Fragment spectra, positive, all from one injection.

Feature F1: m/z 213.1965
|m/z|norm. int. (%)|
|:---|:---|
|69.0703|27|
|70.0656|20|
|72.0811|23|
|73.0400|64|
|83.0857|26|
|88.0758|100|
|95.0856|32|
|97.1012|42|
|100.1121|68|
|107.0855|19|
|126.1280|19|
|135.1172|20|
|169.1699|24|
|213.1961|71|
Likely formula C12H24N2O ([M+H]+, ion C12H25N2O+). Eluted at 4.6 min.

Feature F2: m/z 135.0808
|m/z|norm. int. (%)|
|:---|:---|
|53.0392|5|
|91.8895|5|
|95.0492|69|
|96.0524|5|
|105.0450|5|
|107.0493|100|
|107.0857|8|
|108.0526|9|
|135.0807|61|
Ion formula C9H11O+; adduct and structure open. Likely class: Phenol ethers. Eluted at 6.3 min.

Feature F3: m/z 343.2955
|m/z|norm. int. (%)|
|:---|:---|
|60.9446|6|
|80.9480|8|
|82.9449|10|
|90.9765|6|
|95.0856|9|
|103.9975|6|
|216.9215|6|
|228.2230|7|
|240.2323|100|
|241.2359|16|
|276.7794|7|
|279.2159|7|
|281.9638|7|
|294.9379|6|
Ion formula C19H39N2O3+; adduct and structure open. Likely class: Carboxylic acids and derivatives. Eluted at 4.2 min.
